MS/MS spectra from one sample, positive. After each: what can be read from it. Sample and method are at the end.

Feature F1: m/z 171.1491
56.0499 16 C3H6N+ (loss of C6H13NO)
67.0546 7 C5H7+ (loss of C4H12N2O)
69.0701 7 C5H9+ (loss of C4H10N2O)
71.9294 4
72.0446 79 C3H6NO+ (loss of C6H13N)
72.0809 5 C4H10N+ (loss of C5H9NO)
83.0857 14 C6H11+ (loss of C3H8N2O)
89.0709 100 C3H9N2O+ (loss of C6H10)
89.9396 12
92.0491 4 C6H6N+ (loss of C3H13NO)
93.0694 5 C7H9+ (loss of C2H10N2O)
95.0856 6 C7H11+ (loss of C2H8N2O)
107.9503 24
109.1012 28 C8H13+ (loss of CH6N2O)
111.1167 5 C8H15+ (loss of CH4N2O)
125.9609 24
126.1274 5 C8H16N+ (loss of CH3NO)
130.9663 34
148.0180 6
148.9770 78
154.1226 51 C9H16NO+ (loss of NH3)
171.1490 99 precursor
Assignment: Ion C9H19N2O+, likely [M+H]+ of C9H18N2O; structure open. Elutes at 68 s.
Ranked candidates for C9H18N2O [M+H]+: 3-Cyclohexyl-1,1-dimethylurea, CN(C)C(=O)NC1CCCCC1 0.43; not listed 0.57

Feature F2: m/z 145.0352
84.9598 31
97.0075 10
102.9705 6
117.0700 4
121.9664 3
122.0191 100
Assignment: No annotation. Elutes at 69 s.

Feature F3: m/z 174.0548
75.0265 11
78.9082 3
84.0805 12
91.0543 3
97.9510 3
122.0182 3
132.0807 4
146.0598 100 C9H8NO+ (loss of CO)
174.0546 42 precursor
Assignment: Composition C10H8NO2+; not identified further. Elutes at 71 s.

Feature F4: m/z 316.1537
50.9924 4
54.0414 4
55.0547 7 C4H7+
70.0655 8 C4H8N+
84.0808 31 C5H10N+
101.0599 11 C5H9O2+
128.0698 6 C6H10NO2+ (loss of C12H12O2)
130.0861 8 C6H12NO2+ (loss of C12H10O2)
216.1020 34 C13H14NO2+ (loss of C5H8O2)
285.1367 8 C17H19NO3+•
312.2802 6
316.1540 100 precursor
Assignment: Composition C18H22NO4+; not identified further. Elutes at 76 s.

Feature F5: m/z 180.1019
56.9654 4
67.0754 3
106.0653 5 C7H8N+ (loss of C3H6O2)
108.0443 23 C6H6NO+ (loss of C4H8O)
120.0807 100 C8H10N+ (loss of C2H4O2)
123.1486 4
134.0600 6 C8H8NO+ (loss of C2H6O)
136.1123 5 C9H14N+ (loss of CO2)
152.0705 8 C8H10NO2+ (loss of C2H4)
163.8002 4
174.9845 7
180.1015 6 precursor
Assignment: Ion C10H14NO2+, likely [M+H]+ of C10H13NO2; structure open. Elutes at 79 s.
Ranked candidates for C10H13NO2 [M+H]+: N-[4-(2-hydroxyethyl)phenyl]acetamide, CC(=O)Nc1ccc(CCO)cc1 0.06; Methyl l-phenylalaninate, COC(=O)C(N)Cc1ccccc1 0.04; not listed 0.90

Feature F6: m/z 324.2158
70.0656 3 C4H8N+
97.0651 4 C6H9O+
101.0596 4 C5H9O2+
102.0929 3
123.1166 3 C9H15+
135.0006 3
148.1118 4 C10H14N+ (loss of C8H16O4)
188.1426 3 C13H18N+ (loss of C5H12O4)
235.1786 3
304.0322 3
306.2058 44 C18H28NO3+ (loss of H2O)
324.2168 100 precursor
Assignment: Composition C18H30NO4+; not identified further. Elutes at 100 s.

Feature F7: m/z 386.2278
83.0604 2 C4H7N2+
95.0603 6 C5H7N2+
110.0711 36 C5H8N3+
111.0747 1
112.0868 5 C5H10N3+
113.0705 1
156.0766 16 C6H10N3O2+
340.2226 22 C17H30N3O4+ (loss of CH2O2)
341.2292 2
342.2392 2 C17H32N3O4+ (loss of CO2)
386.2280 100 precursor
Assignment: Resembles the [M+H]+ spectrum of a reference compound (CCCCCC(C)NC(Cc1cnc[nH]1)C(=O)O, m/z 254.1863); the precursor differs by +C5H8O4. Likely C18H31N3O6, observed as [M+H]+. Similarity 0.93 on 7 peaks. Elutes at 101 s.

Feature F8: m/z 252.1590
102.1128 2
152.8103 2
190.1225 11 C12H16NO+ (loss of C2H6O2)
192.1023 2 C11H14NO2+ (loss of C3H8O)
208.1320 2
252.1591 100 precursor
Assignment: Composition C14H22NO3+; not identified further. Elutes at 105 s.
Ranked candidates for C14H21NO3 [M+H]+: 2-hydroxyethyl N-(4-pentylphenyl)carbamate, CCCCCc1ccc(NC(=O)OCCO)cc1 0.12; 1-[4-[bis(2-hydroxyethyl)amino]phenyl]butan-1-one, CCCC(=O)c1ccc(N(CCO)CCO)cc1 0.09; not listed 0.79

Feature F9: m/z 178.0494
50.9587 5
58.0658 28
89.9201 6
91.0542 13 C7H7+ (loss of C2HNO3)
95.8897 7
104.0499 9 C7H6N+ (loss of C2H2O3)
111.9684 6
119.0490 84 C8H7O+ (loss of CHNO2)
132.0446 44 C8H6NO+ (loss of CH2O2)
136.0396 11 C7H6NO2+ (loss of C2H2O)
160.0395 79 C9H6NO2+ (loss of H2O)
178.0496 100 precursor
Assignment: Composition C9H8NO3+; not identified further. Elutes at 105 s.

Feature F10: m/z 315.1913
70.0654 8 C4H8N+
84.0809 8 C5H10N+
237.1600 11 C13H21N2O2+ (loss of C2H6O3)
279.1703 8 C15H23N2O3+ (loss of 2 H2O)
297.1812 33 C15H25N2O4+ (loss of H2O)
315.1920 100 precursor
Assignment: Tentative composition C15H27N2O5+. Elutes at 110 s.

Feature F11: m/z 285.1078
84.0809 25 C5H10N+
130.0861 9 C6H12NO2+ (loss of C6H5NO4)
134.0963 100 C9H12N+ (loss of C3H5NO6)
135.1002 5
178.0864 8 C10H12NO2+ (loss of C2H5NO4)
197.1283 27 C10H17N2O2+ (loss of C2O4)
239.1036 4
Assignment: Formula C12H16N2O6 ([M+H]+), rings plus double bonds: 6. No structure assigned. Elutes at 112 s.

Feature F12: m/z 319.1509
132.0445 2
187.0868 3
231.0757 10 C12H11N2O3+ (loss of C2H8N4)
233.1395 6 C12H17N4O+ (loss of C2H2N2O2)
259.1184 25 C13H15N4O2+ (loss of CH4N2O)
277.1293 100 C13H17N4O3+ (loss of CH2N2)
278.1311 8
284.1144 3
302.1243 60 C14H16N5O3+ (loss of NH3)
303.1273 6
319.1513 65 precursor
Assignment: Tentative composition C14H19N6O3+. Elutes at 112 s.

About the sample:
Organism: Mus musculus
MS platform: Q Exactive
Sample: treatment: BBS (control); sleep: sleep deprivation; extract: methanol-water (1:1); strain: C57BL/6N; method: C18 reverse phase, positive mode, Q Exactive; material: stool; time: surgery; latitude and longitude as deposited: 42.06 N, 87.67 W
Data set: ONR Primary - Stool
